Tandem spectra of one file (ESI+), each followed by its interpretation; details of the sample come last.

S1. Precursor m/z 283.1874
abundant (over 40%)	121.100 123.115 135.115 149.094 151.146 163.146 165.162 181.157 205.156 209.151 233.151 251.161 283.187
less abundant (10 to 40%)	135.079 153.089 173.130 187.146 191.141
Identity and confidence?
Likely formula C16H26O4 ([M+H]+, ion C16H27O4+). Retention time: 9.3 min.
Assigned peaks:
283.187 = precursor
251.161 = C15H23O3+
233.151 = C15H21O2+
209.151 = C13H21O2+
205.156 = C14H21O+
191.141 = C13H19O+
187.146 = C14H19+
181.157 = C12H21O+
173.130 = C13H17+
165.162 = C12H21+
163.146 = C12H19+
153.089 = C9H13O2+
151.146 = C11H19+
149.094 = C10H13O+
135.115 = C10H15+
135.079 = C9H11O+
123.115 = C9H15+
121.100 = C9H13+

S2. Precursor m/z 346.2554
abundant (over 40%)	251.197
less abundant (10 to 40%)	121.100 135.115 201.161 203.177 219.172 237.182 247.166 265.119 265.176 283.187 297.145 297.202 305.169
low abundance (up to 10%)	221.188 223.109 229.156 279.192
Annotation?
The ion is C18H36NO5+. Retention time: 9.5 min.
Assigned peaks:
297.202 = C17H29O4+
283.187 = C16H27O4+
279.192 = C17H27O3+
265.176 = C16H25O3+
251.197 = C16H27O2+
247.166 = C16H23O2+
237.182 = C15H25O2+
229.156 = C16H21O+
221.188 = C15H25O+
219.172 = C15H23O+
203.177 = C15H23+
201.161 = C15H21+
135.115 = C10H15+
121.100 = C9H13+

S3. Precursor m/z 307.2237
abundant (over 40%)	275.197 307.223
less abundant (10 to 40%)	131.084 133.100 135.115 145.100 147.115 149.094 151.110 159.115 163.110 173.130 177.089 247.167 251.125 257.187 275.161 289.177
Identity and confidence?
The ion is C19H31O3+. Retention time: 9.3 min.
Assigned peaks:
307.223 = precursor
275.197 = C18H27O2+
257.187 = C18H25O+
247.167 = C16H23O2+
177.089 = C11H13O2+
173.130 = C13H17+
163.110 = C11H15O+
159.115 = C12H15+
151.110 = C10H15O+
149.094 = C10H13O+
147.115 = C11H15+
145.100 = C11H13+
135.115 = C10H15+
133.100 = C10H13+
131.084 = C10H11+

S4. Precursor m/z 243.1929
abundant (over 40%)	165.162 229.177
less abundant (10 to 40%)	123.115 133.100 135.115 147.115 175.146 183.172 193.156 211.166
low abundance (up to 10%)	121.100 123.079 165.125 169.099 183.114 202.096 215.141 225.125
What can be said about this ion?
Likely formula C14H26O3 ([M+H]+, ion C14H27O3+). Retention time: 9.3 min.
Assigned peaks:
229.177 = C13H25O3+
211.166 = C13H23O2+
193.156 = C13H21O+
183.172 = C12H23O+
175.146 = C13H19+
165.162 = C12H21+
165.125 = C11H17O+
147.115 = C11H15+
133.100 = C10H13+
123.115 = C9H15+
123.079 = C8H11O+
121.100 = C9H13+

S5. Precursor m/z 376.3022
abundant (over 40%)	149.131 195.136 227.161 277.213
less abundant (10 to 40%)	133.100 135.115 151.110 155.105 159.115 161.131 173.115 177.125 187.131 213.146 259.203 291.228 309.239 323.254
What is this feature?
Likely formula C20H38O5 ([M+NH4]+, ion C20H42NO5+). Retention time: 8.9 min.
Assigned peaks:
323.254 = C20H35O3+
309.239 = C19H33O3+
291.228 = C19H31O2+
277.213 = C18H29O2+
259.203 = C18H27O+
195.136 = C12H19O2+
187.131 = C10H19O3+
177.125 = C12H17O+
173.115 = C9H17O3+
161.131 = C12H17+
159.115 = C12H15+
155.105 = C9H15O2+
151.110 = C10H15O+
149.131 = C11H17+
135.115 = C10H15+
133.100 = C10H13+

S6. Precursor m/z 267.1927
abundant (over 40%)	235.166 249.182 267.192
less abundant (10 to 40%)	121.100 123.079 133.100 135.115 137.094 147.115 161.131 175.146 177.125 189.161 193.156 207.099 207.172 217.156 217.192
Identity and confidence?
The ion is C16H27O3+. Retention time: 9.3 min.
Assigned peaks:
267.192 = precursor
249.182 = C16H25O2+
235.166 = C15H23O2+
217.156 = C15H21O+
207.172 = C14H23O+
193.156 = C13H21O+
189.161 = C14H21+
177.125 = C12H17O+
175.146 = C13H19+
161.131 = C12H17+
147.115 = C11H15+
137.094 = C9H13O+
135.115 = C10H15+
133.100 = C10H13+
123.079 = C8H11O+
121.100 = C9H13+

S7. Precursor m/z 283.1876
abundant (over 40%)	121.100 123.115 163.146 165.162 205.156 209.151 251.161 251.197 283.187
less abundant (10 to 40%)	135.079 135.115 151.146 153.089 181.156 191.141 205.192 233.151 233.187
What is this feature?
Likely formula C16H26O4 ([M+H]+, ion C16H27O4+). Retention time: 9.4 min.
Assigned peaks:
283.187 = precursor
251.161 = C15H23O3+
233.151 = C15H21O2+
209.151 = C13H21O2+
205.192 = C15H25+
205.156 = C14H21O+
191.141 = C13H19O+
181.156 = C12H21O+
165.162 = C12H21+
163.146 = C12H19+
153.089 = C9H13O2+
151.146 = C11H19+
135.115 = C10H15+
135.079 = C9H11O+
123.115 = C9H15+
121.100 = C9H13+

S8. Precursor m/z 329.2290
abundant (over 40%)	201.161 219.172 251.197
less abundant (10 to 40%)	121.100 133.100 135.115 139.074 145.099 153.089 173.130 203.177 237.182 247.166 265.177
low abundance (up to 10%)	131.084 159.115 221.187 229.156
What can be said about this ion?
Likely formula C18H32O5 ([M+H]+, ion C18H33O5+). Retention time: 9.4 min.
Assigned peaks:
265.177 = C16H25O3+
251.197 = C16H27O2+
247.166 = C16H23O2+
237.182 = C15H25O2+
229.156 = C16H21O+
221.187 = C15H25O+
219.172 = C15H23O+
203.177 = C15H23+
201.161 = C15H21+
173.130 = C13H17+
159.115 = C12H15+
153.089 = C9H13O2+
145.099 = C11H13+
139.074 = C8H11O2+
135.115 = C10H15+
133.100 = C10H13+
131.084 = C10H11+
121.100 = C9H13+

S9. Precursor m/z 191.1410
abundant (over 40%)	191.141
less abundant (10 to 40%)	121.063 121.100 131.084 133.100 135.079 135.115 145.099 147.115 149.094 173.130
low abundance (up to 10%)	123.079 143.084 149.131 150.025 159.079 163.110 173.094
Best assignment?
The ion is C13H19O+. Retention time: 8.8 min.
Assigned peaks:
191.141 = precursor
173.130 = C13H17+
163.110 = C11H15O+
149.131 = C11H17+
149.094 = C10H13O+
147.115 = C11H15+
145.099 = C11H13+
143.084 = C11H11+
135.115 = C10H15+
135.079 = C9H11O+
133.100 = C10H13+
131.084 = C10H11+
123.079 = C8H11O+
121.100 = C9H13+
121.063 = C8H9O+

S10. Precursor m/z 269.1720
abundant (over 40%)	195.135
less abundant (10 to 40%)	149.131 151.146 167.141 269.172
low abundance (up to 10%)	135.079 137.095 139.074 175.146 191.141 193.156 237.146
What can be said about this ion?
The ion is C15H25O4+. May be an in-source fragment. Retention time: 8.8 min.
Assigned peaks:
269.172 = precursor
237.146 = C14H21O3+
195.135 = C12H19O2+
193.156 = C13H21O+
191.141 = C13H19O+
175.146 = C13H19+
167.141 = C11H19O+
151.146 = C11H19+
149.131 = C11H17+
139.074 = C8H11O2+
137.095 = C9H13O+
135.079 = C9H11O+

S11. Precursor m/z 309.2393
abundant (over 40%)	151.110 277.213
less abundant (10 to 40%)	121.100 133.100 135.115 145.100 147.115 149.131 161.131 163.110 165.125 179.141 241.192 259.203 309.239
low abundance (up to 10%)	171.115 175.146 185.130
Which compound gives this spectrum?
The ion is C19H33O3+. Likely class: Fatty Acyls. Retention time: 8.9 min.
Assigned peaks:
309.239 = precursor
277.213 = C18H29O2+
259.203 = C18H27O+
241.192 = C18H25+
179.141 = C12H19O+
175.146 = C13H19+
165.125 = C11H17O+
163.110 = C11H15O+
161.131 = C12H17+
151.110 = C10H15O+
149.131 = C11H17+
147.115 = C11H15+
145.100 = C11H13+
135.115 = C10H15+
133.100 = C10H13+
121.100 = C9H13+

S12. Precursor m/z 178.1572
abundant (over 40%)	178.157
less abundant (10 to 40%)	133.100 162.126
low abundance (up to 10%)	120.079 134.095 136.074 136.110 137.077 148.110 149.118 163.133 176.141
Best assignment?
Likely formula C12H19N ([M+H]+, ion C12H20N+). Likely class: Benzene and substituted derivatives. Retention time: 9.3 min.
Assigned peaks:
178.157 = precursor
162.126 = C11H16N+
149.118 = C10H15N+•
148.110 = C10H14N+
136.110 = C9H14N+
134.095 = C9H12N+
133.100 = C10H13+
120.079 = C8H10N+
Chance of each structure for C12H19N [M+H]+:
2,6-Diisopropylaniline, CC(C)c1cccc(C(C)C)c1N (0.31)
something else (0.69)

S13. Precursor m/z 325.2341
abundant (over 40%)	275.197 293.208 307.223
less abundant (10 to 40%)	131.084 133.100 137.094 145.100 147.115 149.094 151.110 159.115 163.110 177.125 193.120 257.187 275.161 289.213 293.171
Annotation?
The ion is C19H33O4+. Retention time: 8.9 min.
Assigned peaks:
307.223 = C19H31O3+
293.208 = C18H29O3+
289.213 = C19H29O2+
275.197 = C18H27O2+
257.187 = C18H25O+
193.120 = C12H17O2+
177.125 = C12H17O+
163.110 = C11H15O+
159.115 = C12H15+
151.110 = C10H15O+
149.094 = C10H13O+
147.115 = C11H15+
145.100 = C11H13+
137.094 = C9H13O+
133.100 = C10H13+
131.084 = C10H11+

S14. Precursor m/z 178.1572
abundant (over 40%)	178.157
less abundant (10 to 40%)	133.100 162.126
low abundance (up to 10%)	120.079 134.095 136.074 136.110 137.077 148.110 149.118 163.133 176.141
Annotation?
Likely formula C12H19N ([M+H]+, ion C12H20N+). Likely class: Benzene and substituted derivatives. Retention time: 9.0 min.
Assigned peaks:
178.157 = precursor
162.126 = C11H16N+
149.118 = C10H15N+•
148.110 = C10H14N+
136.110 = C9H14N+
134.095 = C9H12N+
133.100 = C10H13+
120.079 = C8H10N+
Chance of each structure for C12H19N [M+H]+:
2,6-Diisopropylaniline, CC(C)c1cccc(C(C)C)c1N (0.31)
something else (0.69)

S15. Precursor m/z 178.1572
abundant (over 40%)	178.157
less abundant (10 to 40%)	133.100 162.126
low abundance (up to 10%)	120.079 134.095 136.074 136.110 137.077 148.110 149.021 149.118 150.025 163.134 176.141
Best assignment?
Likely formula C12H19N ([M+H]+, ion C12H20N+). Likely class: Benzene and substituted derivatives. Retention time: 9.1 min.
Assigned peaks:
178.157 = precursor
162.126 = C11H16N+
149.118 = C10H15N+•
148.110 = C10H14N+
136.110 = C9H14N+
134.095 = C9H12N+
133.100 = C10H13+
120.079 = C8H10N+
Chance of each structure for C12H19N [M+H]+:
2,6-Diisopropylaniline, CC(C)c1cccc(C(C)C)c1N (0.30)
something else (0.70)

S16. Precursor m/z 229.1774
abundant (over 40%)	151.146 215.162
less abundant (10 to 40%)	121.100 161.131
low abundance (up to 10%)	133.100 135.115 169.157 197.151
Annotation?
Likely formula C13H24O3 ([M+H]+, ion C13H25O3+). Retention time: 8.9 min.
Assigned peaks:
215.162 = C12H23O3+
197.151 = C12H21O2+
169.157 = C11H21O+
161.131 = C12H17+
151.146 = C11H19+
135.115 = C10H15+
133.100 = C10H13+
121.100 = C9H13+

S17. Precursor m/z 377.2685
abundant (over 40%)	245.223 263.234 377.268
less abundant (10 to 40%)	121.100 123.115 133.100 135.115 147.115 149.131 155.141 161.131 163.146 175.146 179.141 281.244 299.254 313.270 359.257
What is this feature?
C20H41O4S+ fits the precursor and fragments; [M+H]+ of C20H40O4S. Structure not assigned. Retention time: 9.4 min.
Assigned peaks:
377.268 = precursor
359.257 = C20H39O3S+
313.270 = C19H37O3+
299.254 = C18H35O3+
281.244 = C18H33O2+
263.234 = C18H31O+
245.223 = C18H29+
179.141 = C12H19O+
175.146 = C13H19+
163.146 = C12H19+
161.131 = C12H17+
155.141 = C10H19O+
149.131 = C11H17+
147.115 = C11H15+
135.115 = C10H15+
133.100 = C10H13+
123.115 = C9H15+
121.100 = C9H13+

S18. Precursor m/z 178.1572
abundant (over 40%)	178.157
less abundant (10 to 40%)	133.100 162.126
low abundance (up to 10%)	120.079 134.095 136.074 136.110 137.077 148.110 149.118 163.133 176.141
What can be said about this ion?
Likely formula C12H19N ([M+H]+, ion C12H20N+). Likely class: Benzene and substituted derivatives. Retention time: 8.8 min.
Assigned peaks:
178.157 = precursor
162.126 = C11H16N+
149.118 = C10H15N+•
148.110 = C10H14N+
136.110 = C9H14N+
134.095 = C9H12N+
133.100 = C10H13+
120.079 = C8H10N+
Chance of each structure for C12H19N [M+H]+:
2,6-Diisopropylaniline, CC(C)c1cccc(C(C)C)c1N (0.31)
something else (0.69)

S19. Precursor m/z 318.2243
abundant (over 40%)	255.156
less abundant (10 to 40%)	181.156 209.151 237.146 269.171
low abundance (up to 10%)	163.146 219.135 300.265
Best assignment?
The ion is C16H32NO5+. Retention time: 9.1 min.
Assigned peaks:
269.171 = C15H25O4+
255.156 = C14H23O4+
237.146 = C14H21O3+
219.135 = C14H19O2+
209.151 = C13H21O2+
181.156 = C12H21O+
163.146 = C12H19+

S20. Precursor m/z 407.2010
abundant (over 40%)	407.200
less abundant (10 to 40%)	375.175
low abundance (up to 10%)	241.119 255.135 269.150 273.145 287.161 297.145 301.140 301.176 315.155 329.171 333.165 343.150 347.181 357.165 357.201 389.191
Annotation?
Likely formula C22H30O7 ([M+H]+, ion C22H31O7+). Retention time: 8.8 min.
Assigned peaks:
407.200 = precursor
389.191 = C22H29O6+
375.175 = C21H27O6+
357.165 = C21H25O5+
347.181 = C20H27O5+
343.150 = C20H23O5+
333.165 = C19H25O5+
329.171 = C20H25O4+
315.155 = C19H23O4+
301.176 = C19H25O3+
301.140 = C18H21O4+
297.145 = C19H21O3+
287.161 = C18H23O3+
273.145 = C17H21O3+
269.150 = C18H21O2+
255.135 = C17H19O2+
241.119 = C16H17O2+

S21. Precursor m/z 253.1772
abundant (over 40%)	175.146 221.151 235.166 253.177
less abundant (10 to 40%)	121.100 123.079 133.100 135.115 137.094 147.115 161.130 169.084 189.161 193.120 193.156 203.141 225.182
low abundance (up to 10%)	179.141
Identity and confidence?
The ion is C15H25O3+. Retention time: 8.8 min.
Assigned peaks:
253.177 = precursor
235.166 = C15H23O2+
225.182 = C14H25O2+
221.151 = C14H21O2+
203.141 = C14H19O+
193.156 = C13H21O+
193.120 = C12H17O2+
189.161 = C14H21+
179.141 = C12H19O+
175.146 = C13H19+
169.084 = C9H13O3+
161.130 = C12H17+
147.115 = C11H15+
137.094 = C9H13O+
135.115 = C10H15+
133.100 = C10H13+
123.079 = C8H11O+
121.100 = C9H13+

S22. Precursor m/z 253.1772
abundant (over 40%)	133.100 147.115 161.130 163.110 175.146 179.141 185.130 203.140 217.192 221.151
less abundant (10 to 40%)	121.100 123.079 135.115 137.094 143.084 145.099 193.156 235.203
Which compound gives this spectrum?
The ion is C15H25O3+. Retention time: 9.1 min.
Assigned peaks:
221.151 = C14H21O2+
203.140 = C14H19O+
193.156 = C13H21O+
185.130 = C14H17+
179.141 = C12H19O+
175.146 = C13H19+
163.110 = C11H15O+
161.130 = C12H17+
147.115 = C11H15+
137.094 = C9H13O+
135.115 = C10H15+
133.100 = C10H13+
123.079 = C8H11O+
121.100 = C9H13+

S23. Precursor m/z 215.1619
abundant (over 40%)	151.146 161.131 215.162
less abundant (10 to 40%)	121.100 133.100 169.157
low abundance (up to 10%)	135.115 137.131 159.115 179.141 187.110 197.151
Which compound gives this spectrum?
The ion is C12H23O3+. Retention time: 8.9 min.
Assigned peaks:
215.162 = precursor
197.151 = C12H21O2+
179.141 = C12H19O+
169.157 = C11H21O+
161.131 = C12H17+
151.146 = C11H19+
137.131 = C10H17+
135.115 = C10H15+
133.100 = C10H13+
121.100 = C9H13+

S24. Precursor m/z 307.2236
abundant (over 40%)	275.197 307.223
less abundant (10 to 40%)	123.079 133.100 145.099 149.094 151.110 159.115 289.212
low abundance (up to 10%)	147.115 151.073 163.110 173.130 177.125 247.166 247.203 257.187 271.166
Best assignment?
The ion is C19H31O3+. Retention time: 9.4 min.
Assigned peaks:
307.223 = precursor
289.212 = C19H29O2+
275.197 = C18H27O2+
257.187 = C18H25O+
247.203 = C17H27O+
247.166 = C16H23O2+
177.125 = C12H17O+
173.130 = C13H17+
163.110 = C11H15O+
159.115 = C12H15+
151.110 = C10H15O+
151.073 = C9H11O2+
149.094 = C10H13O+
147.115 = C11H15+
145.099 = C11H13+
133.100 = C10H13+
123.079 = C8H11O+

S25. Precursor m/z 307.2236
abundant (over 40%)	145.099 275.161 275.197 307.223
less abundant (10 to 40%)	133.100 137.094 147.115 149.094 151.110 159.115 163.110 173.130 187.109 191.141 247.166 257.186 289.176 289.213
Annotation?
The ion is C19H31O3+. Retention time: 8.8 min.
Assigned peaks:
307.223 = precursor
289.213 = C19H29O2+
275.197 = C18H27O2+
257.186 = C18H25O+
247.166 = C16H23O2+
191.141 = C13H19O+
173.130 = C13H17+
163.110 = C11H15O+
159.115 = C12H15+
151.110 = C10H15O+
149.094 = C10H13O+
147.115 = C11H15+
145.099 = C11H13+
137.094 = C9H13O+
133.100 = C10H13+

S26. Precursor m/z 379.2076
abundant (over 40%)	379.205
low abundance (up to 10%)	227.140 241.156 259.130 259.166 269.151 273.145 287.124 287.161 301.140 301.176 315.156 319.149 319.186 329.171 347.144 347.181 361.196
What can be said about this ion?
Likely formula C21H30O6 ([M+H]+, ion C21H31O6+). Retention time: 8.9 min.
Assigned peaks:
379.205 = precursor
361.196 = C21H29O5+
347.181 = C20H27O5+
329.171 = C20H25O4+
319.186 = C19H27O4+
319.149 = C18H23O5+
315.156 = C19H23O4+
301.176 = C19H25O3+
301.140 = C18H21O4+
287.161 = C18H23O3+
273.145 = C17H21O3+
269.151 = C18H21O2+
259.166 = C17H23O2+
259.130 = C16H19O3+
241.156 = C17H21O+
227.140 = C16H19O+

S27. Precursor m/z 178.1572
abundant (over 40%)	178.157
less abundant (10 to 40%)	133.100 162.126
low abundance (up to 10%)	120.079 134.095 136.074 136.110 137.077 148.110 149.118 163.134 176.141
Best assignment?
Likely formula C12H19N ([M+H]+, ion C12H20N+). Likely class: Benzene and substituted derivatives. Retention time: 8.9 min.
Assigned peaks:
178.157 = precursor
162.126 = C11H16N+
149.118 = C10H15N+•
148.110 = C10H14N+
136.110 = C9H14N+
134.095 = C9H12N+
133.100 = C10H13+
120.079 = C8H10N+
Chance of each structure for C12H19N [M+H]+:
2,6-Diisopropylaniline, CC(C)c1cccc(C(C)C)c1N (0.31)
something else (0.69)

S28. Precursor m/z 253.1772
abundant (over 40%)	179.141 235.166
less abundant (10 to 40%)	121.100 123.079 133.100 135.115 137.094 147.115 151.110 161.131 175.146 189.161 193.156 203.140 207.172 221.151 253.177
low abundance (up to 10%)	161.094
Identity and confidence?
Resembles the [M+H]+ spectrum of Methyl jasmonate (CCC=CCC1C(=O)CCC1CC(=O)OC, m/z 225.1485); the precursor differs by +C2H4. Formula C15H24O3, [M+H]+. The scaffold is a hypothesis. Retention time: 9.2 min.
Assigned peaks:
253.177 = precursor
235.166 = C15H23O2+
221.151 = C14H21O2+
203.140 = C14H19O+
193.156 = C13H21O+
189.161 = C14H21+
179.141 = C12H19O+
175.146 = C13H19+
161.131 = C12H17+
151.110 = C10H15O+
147.115 = C11H15+
137.094 = C9H13O+
135.115 = C10H15+
133.100 = C10H13+
123.079 = C8H11O+
121.100 = C9H13+

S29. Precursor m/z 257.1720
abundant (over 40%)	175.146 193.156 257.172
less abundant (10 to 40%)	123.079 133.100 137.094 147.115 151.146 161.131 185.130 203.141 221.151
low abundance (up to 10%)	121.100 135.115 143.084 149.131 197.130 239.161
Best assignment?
The ion is C14H25O4+. Retention time: 9.0 min.
Assigned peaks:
257.172 = precursor
239.161 = C14H23O3+
221.151 = C14H21O2+
203.141 = C14H19O+
193.156 = C13H21O+
185.130 = C14H17+
175.146 = C13H19+
161.131 = C12H17+
151.146 = C11H19+
149.131 = C11H17+
147.115 = C11H15+
143.084 = C11H11+
137.094 = C9H13O+
135.115 = C10H15+
133.100 = C10H13+
123.079 = C8H11O+
121.100 = C9H13+

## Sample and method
Listed for the study as a whole: Synechococcus, environmental samples
Acquired on: Orbitrap Fusion
Preparation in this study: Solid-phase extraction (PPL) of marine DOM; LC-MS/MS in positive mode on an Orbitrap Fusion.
Study design: Interlaboratory comparison of LC-MS analysis of marine dissolved organic matter and algal extracts. Samples include an algal extract, a marine DOM sample and dilutions of the algal extract in the marine DOM matrix, measured in positive mode.
Run details: material: algal extract diluted in marine DOM; method: positive mode MS2, Orbitrap Fusion
Data set: DOM Interlab-LCMS 2021 - lab20
Keywords: DOM, Inter-Lab study
